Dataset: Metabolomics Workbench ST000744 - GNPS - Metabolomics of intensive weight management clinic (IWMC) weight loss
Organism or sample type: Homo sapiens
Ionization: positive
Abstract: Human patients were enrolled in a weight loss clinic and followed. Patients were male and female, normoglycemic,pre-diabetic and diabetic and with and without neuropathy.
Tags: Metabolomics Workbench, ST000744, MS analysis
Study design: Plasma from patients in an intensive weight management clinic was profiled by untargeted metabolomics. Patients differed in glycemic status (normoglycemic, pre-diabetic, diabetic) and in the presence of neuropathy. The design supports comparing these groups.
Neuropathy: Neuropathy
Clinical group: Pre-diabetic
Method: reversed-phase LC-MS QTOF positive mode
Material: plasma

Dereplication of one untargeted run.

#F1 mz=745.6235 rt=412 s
strong (>30%): 745.621 [precursor] 184.073 [C5H15NO4P+]
medium (5-30%): 604.539 [C35H75NO4P+]
weak (<5%): 727.617 603.532
Assignment: [M+H]+ of SM 37:1;O2, C42H85N2O6P (rule-based lipid annotation). Only the total of carbons and double bonds is known.

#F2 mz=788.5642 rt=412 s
strong (>30%): 184.073 [C5H15NO4P+] 185.076
medium (5-30%): 186.078 786.093 125.000 [C2H6O4P+]
Assignment: ether phosphatidylcholine; PC O-38:8; C46H78NO7P; [M+H]+.

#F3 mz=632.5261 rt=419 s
strong (>30%): 632.522 [precursor] 615.498 [C39H67O5+ (NH3 lost)] 337.273 [C21H37O3+] 597.487 [C39H65O4+ (H2O + NH3 lost)]
medium (5-30%): 311.258 [C19H35O3+] 339.287 [C21H39O3+] 335.255 [C21H35O3+]
weak (<5%): 333.244 361.273 [C23H37O3+] 261.222 [C18H29O+]
Assignment: DG 36:5, C39H66O5, [M+NH4]+; diacylglycerol by its class-specific fragments.

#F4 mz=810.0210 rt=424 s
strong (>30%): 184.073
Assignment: No confident match or formula.

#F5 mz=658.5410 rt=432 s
strong (>30%): 337.274 [C21H37O3+] 658.541 [precursor] 641.514 [C41H69O5+ (NH3 lost)]
medium (5-30%): 623.500 [C41H67O4+ (H2O + NH3 lost)] 361.274 [C23H37O3+] 287.236 [C20H31O+] 339.289 [C21H39O3+] 269.225 [C20H29+]
weak (<5%): 203.179 [C15H23+]
Assignment: Lipid: DG 18:2_20:4 (C41H68O5, [M+NH4]+). Chain lengths come from the fragments; sn-positions and double-bond positions are open.

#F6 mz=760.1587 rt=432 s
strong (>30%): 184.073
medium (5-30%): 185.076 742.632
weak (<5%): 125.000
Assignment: No confident match or formula.

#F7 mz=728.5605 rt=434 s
strong (>30%): 728.561 [precursor]
medium (5-30%): 337.272 [C21H37O3+] 339.288 [C21H39O3+] 392.292 587.539 [C39H71O3+] 390.278
weak (<5%): 460.284 [C23H43NO6P+] 579.534 [C37H71O4+] 710.549 [C41H77NO6P+ (H2O lost)] 307.298 [C21H39O+]
Assignment: Likely formula C41H78NO7P ([M+H]+, ion C41H79NO7P+). Class: Glycerophospholipids.

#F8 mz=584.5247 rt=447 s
strong (>30%): 549.489 [C35H65O4+ (H2O + NH3 lost)]
medium (5-30%): 584.528 [precursor] 313.274 [C19H37O3+] 311.258 [C19H35O3+] 339.291 [C21H39O3+] 285.243 [C17H33O3+]
weak (<5%): 567.497
Assignment: Likely formula C35H66O5 ([M+NH4]+, ion C35H70NO5+). Class: Glycerolipids.

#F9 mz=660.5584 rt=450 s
strong (>30%): 660.556 [precursor] 643.531 [C41H71O5+ (NH3 lost)] 339.292 [C24H37N+•] 625.523 [C41H69O4+ (H2O + NH3 lost)]
medium (5-30%): 337.275 [C21H37O3+] 361.278 [C26H35N+•] 363.287 [C23H39O3+] 287.238 [C20H31O+] 389.309
weak (<5%): 311.251
Assignment: Composition C41H74NO5+; not identified further. Class: Glycerolipids.

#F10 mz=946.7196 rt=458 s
strong (>30%): 946.726 [precursor] 928.711 [C52H98NO12+ (H2O lost)] 604.606
medium (5-30%): 264.267 [C18H34N+] 622.603 586.589 [C40H76NO+]
weak (<5%): 886.648 622.629 784.682 [C50H90NO5+] 766.658 [C46H88NO7+]
Assignment: Formula only (level 4): C52H99NO13, [M+H]+.

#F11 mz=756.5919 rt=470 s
strong (>30%): 756.584 [precursor]
medium (5-30%): 337.275 [C21H37O3+] 420.322 [C22H47NO4P+] 615.565
weak (<5%): 460.276 365.317 [C20H46O3P+] 322.332 335.327 367.315
Assignment: Composition C43H83NO7P+; not identified further. Class: Glycerophospholipids.

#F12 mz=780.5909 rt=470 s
strong (>30%): 780.588 [precursor]
medium (5-30%): 361.276 420.325 639.578
weak (<5%): 721.477 184.073 [C5H15NO4P+] 762.575 [C45H81NO6P+ (H2O lost)] 484.287 322.349 269.234
Assignment: Composition C45H83NO7P+; not identified further. Class: Glycerophospholipids.

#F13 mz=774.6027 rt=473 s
strong (>30%): 633.582 [C41H77O4+] 184.072 [C5H15NO4P+]
weak (<5%): 772.167
Assignment: Composition C43H85NO8P+; not identified further. Class: Glycerophospholipids.

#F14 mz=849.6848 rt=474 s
strong (>30%): 849.678 [precursor]
medium (5-30%): 790.606 [C45H86NNaO6P+ (C3H9N lost)] 666.613
weak (<5%): 184.073
Assignment: Lipid SM 43:2;O2 (C48H95N2O6P, [M+Na]+); chains and positions are not fixed.

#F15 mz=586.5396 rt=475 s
strong (>30%): 551.502 [C35H67O4+ (H2O + NH3 lost)]
medium (5-30%): 313.272 [C19H37O3+] 586.546 [precursor]
Assignment: Likely formula C35H68O5 ([M+NH4]+, ion C35H72NO5+). Class: Glycerolipids.

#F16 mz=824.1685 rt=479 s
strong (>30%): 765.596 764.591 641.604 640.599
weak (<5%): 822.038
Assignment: No confident match or formula.

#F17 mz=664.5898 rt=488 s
strong (>30%): 664.586 [precursor] 629.547 [C41H73O4+ (H2O + NH3 lost)] 339.290 [C21H39O3+] 608.402
medium (5-30%): 647.559 [C41H75O5+ (NH3 lost)] 496.268 552.329 365.304 [C23H41O3+] 646.615 367.320 [C23H43O3+]
Assignment: [M+NH4]+ of DG 38:3, C41H74O5 (rule-based lipid annotation).

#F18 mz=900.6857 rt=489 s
strong (>30%): 900.683 [precursor]
medium (5-30%): 841.609 [C49H87NaO7P+ (C3H9N lost)] 184.072
weak (<5%): 815.710 842.710 842.736 86.097 [C5H12N+] 717.605 840.712 829.717
Assignment: Likely formula C52H96NO7P ([M+Na]+, ion C52H96NNaO7P+). Class: Glycerophospholipids.

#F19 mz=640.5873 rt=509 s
strong (>30%): 605.552 [C39H73O4+ (H2O + NH3 lost)]
medium (5-30%): 640.589 [precursor] 341.303 [C21H41O3+] 339.289 [C21H39O3+]
weak (<5%): 623.561 [C39H75O5+ (NH3 lost)]
Assignment: Likely formula C39H74O5 ([M+NH4]+, ion C39H78NO5+). Class: Glycerolipids.

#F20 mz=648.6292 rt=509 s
strong (>30%): 630.619 [C42H80NO2+ (H2O lost)] 648.627 [precursor]
medium (5-30%): 264.267 [C18H34N+] 262.252 [C18H32N+] 612.604 [C42H78NO+ (2 H2O lost)]
weak (<5%): 282.277
Assignment: Composition C42H82NO3+; not identified further. Class: Sphingolipids.

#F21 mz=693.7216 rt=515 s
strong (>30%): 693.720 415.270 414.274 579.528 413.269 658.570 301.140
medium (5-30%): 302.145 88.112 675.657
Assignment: Unknown.

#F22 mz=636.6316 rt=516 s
strong (>30%): 618.618 [C41H80NO2+ (H2O lost)]
medium (5-30%): 636.627 [precursor] 264.268 [C18H34N+] 278.284 [C19H36N+] 600.608 [C41H78NO+ (2 H2O lost)]
weak (<5%): 282.281 [C18H36NO+]
Assignment: Likely formula C41H81NO3 ([M+H]+, ion C41H82NO3+). Class: Sphingolipids.

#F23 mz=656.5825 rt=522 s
strong (>30%): 656.585 [precursor] 439.379 [C27H51O4+]
medium (5-30%): 383.314 [C23H43O4+] 495.442 [C31H59O4+] 411.345 [C25H47O4+] 467.410 [C29H55O4+] 523.477 [C36H61NO+•]
weak (<5%): 551.505 621.584 309.046
Assignment: Composition C39H78NO6+; not identified further. Class: Glycerolipids.

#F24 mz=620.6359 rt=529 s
strong (>30%): 620.636 [precursor]
medium (5-30%): 602.623 [C41H80NO+ (H2O lost)] 266.284 [C18H36N+] 354.375 [C23H48NO+]
weak (<5%): 284.295 [C18H38NO+] 525.213 543.939 603.453 602.568 564.349
Assignment: Composition C41H82NO2+; not identified further. Class: Sphingolipids.
Candidates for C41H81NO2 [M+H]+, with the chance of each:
- 0.21 CCCCCCCCCCCCCC=CC(O)C(C)NC(=O)CCCCCCCCCCCCCCCCCCCCCC (in silico)
- 0.79 other

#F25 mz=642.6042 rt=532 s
strong (>30%): 607.564 [C39H75O4+ (H2O + NH3 lost)]
medium (5-30%): 642.610 341.307 625.581
Assignment: Composition C39H80NO5+; not identified further. Class: Glycerolipids.

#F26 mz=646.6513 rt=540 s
strong (>30%): 646.650 [precursor] 278.284 [C19H36N+]
medium (5-30%): 628.640 [C43H82NO+ (H2O lost)]
weak (<5%): 296.294 [C19H38NO+] 266.284 [C18H36N+] 616.642 [C42H82NO+ (CH2O lost)] 264.269 368.389
Assignment: Composition C43H84NO2+; not identified further. Class: Sphingolipids.

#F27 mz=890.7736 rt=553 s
strong (>30%): 890.778 [precursor] 855.742 [C55H99O6+ (H2O + NH3 lost)]
medium (5-30%): 601.519 [C39H69O4+] 573.489 [C37H65O4+] 599.503 591.493 [C37H67O5+] 577.517 [C37H69O4+] 575.501 [C37H67O4+] 603.530 [C39H71O4+] 873.755 [C55H101O7+ (NH3 lost)]
Assignment: Likely formula C55H100O7 ([M+NH4]+, ion C55H104NO7+). Class: Glycerolipids.

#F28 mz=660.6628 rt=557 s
strong (>30%): 660.662 [precursor]
medium (5-30%): 264.269 [C18H34N+] 642.650 [C44H84NO+ (H2O lost)] 292.299 [C20H38N+]
weak (<5%): 282.276 252.265 630.654 [C43H84NO+ (CH2O lost)] 310.317 387.360 643.624
Assignment: ceramide; Cer 44:1;O2; C44H87NO3; [M+H-H2O]+.

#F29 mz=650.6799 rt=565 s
strong (>30%): 650.680 [precursor]
medium (5-30%): 632.669 [C43H86NO+ (H2O lost)] 282.315 [C19H40N+] 368.390 [C24H50NO+]
weak (<5%): 300.328 [C19H42NO+] 633.659 282.282 264.266 296.336 648.612
Assignment: Likely formula C43H87NO2 ([M+H]+, ion C43H88NO2+). Class: Sphingolipids.
Candidates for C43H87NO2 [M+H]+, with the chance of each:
- 0.08 CCCCCCCCCCCCCCCCCCCCCCCC(=O)NC(CC)C(O)CCCCCCCCCCCCCCC (in silico)
- 0.07 CCCCCCCCCCCCCCCCCCCCCCCC(=O)NC(C)C(O)CCCCCCCCCCCCCCCC (in silico)
- 0.85 other

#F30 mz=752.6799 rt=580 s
strong (>30%): 752.680 [precursor]
medium (5-30%): 507.442 [C32H59O4+] 479.410 [C30H55O4+] 734.732 453.395 [C28H53O4+] 493.426 [C31H57O4+] 481.418 535.463 717.635 [C46H85O5+ (H2O + NH3 lost)] 521.457 [C33H61O4+]
Assignment: Composition C46H90NO6+; not identified further. Class: Glycerolipids.

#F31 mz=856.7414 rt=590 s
strong (>30%): 856.738 [precursor]
medium (5-30%): 561.486 [C36H65O4+] 559.469 [C36H63O4+] 839.706 [C54H95O6+ (NH3 lost)] 599.503 [C39H67O4+] 597.486 [C39H65O4+] 585.484 [C38H65O4+] 571.473 [C37H63O4+]
weak (<5%): 573.493 587.502 [C38H67O4+]
Assignment: Composition C54H98NO6+; not identified further. Class: Glycerolipids.

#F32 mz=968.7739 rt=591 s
strong (>30%): 968.769 [precursor]
medium (5-30%): 647.503 [C43H67O4+] 623.502 [C41H67O4+] 951.739 [C63H99O6+ (NH3 lost)]
weak (<5%): 649.517 [C43H69O4+] 671.504 [C45H67O4+] 621.488 [C41H65O4+] 337.273 [C21H37O3+] 269.224 [C20H29+] 287.235 [C20H31O+]
Assignment: [M+NH4]+ of TG 60:12, C63H98O6 (rule-based lipid annotation).

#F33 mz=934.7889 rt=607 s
strong (>30%): 934.788 [precursor]
medium (5-30%): 852.713 [C55H96O6+•] 589.516 [C38H69O4+] 916.845 917.760 [C60H101O6+ (NH3 lost)]
weak (<5%): 587.504 [C38H67O4+] 613.515 [C40H69O4+] 649.522 [C43H69O4+] 637.514 [C42H69O4+] 635.503 [C42H67O4+]
Assignment: triacylglycerol; TG 57:8; C60H100O6; [M+NH4]+.

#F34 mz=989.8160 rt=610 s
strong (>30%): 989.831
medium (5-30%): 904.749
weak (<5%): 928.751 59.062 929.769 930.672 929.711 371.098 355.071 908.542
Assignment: No confident match or formula.

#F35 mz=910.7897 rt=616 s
strong (>30%): 910.786 [precursor]
medium (5-30%): 589.517 [C38H69O4+] 892.848 893.758 [C58H101O6+ (NH3 lost)] 563.502 [C36H67O4+] 623.502 [C41H67O4+]
weak (<5%): 591.532 [C38H71O4+] 613.515 [C40H69O4+] 611.506 [C40H67O4+] 625.517 [C41H69O4+]
Assignment: [M+NH4]+ of TG 55:6, C58H100O6 (rule-based lipid annotation).

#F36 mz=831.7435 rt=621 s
strong (>30%): 831.735 [precursor]
medium (5-30%): 549.488 [C35H65O4+] 575.506 [C37H67O4+] 551.513 577.520 [C37H69O4+] 813.739 603.531 [C39H71O4+]
weak (<5%): 603.556 [C36H75O6+] 263.235 [C18H31O+] 501.455
Assignment: Likely formula C53H98O6 ([M+H]+, ion C53H99O6+). Class: Glycerolipids.

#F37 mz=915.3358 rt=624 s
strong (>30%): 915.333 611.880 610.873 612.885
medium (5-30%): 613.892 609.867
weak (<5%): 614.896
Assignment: No annotation.

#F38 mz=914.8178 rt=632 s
strong (>30%): 914.821 [precursor]
medium (5-30%): 615.532 [C40H71O4+] 617.549 [C40H73O4+] 897.788 [C58H105O6+ (NH3 lost)] 591.536 [C38H71O4+] 627.533 [C41H71O4+] 601.521 [C39H69O4+] 896.878
weak (<5%): 603.536 [C39H71O4+] 641.550 [C42H73O4+]
Assignment: Lipid: TG 55:4 (C58H104O6, [M+NH4]+).
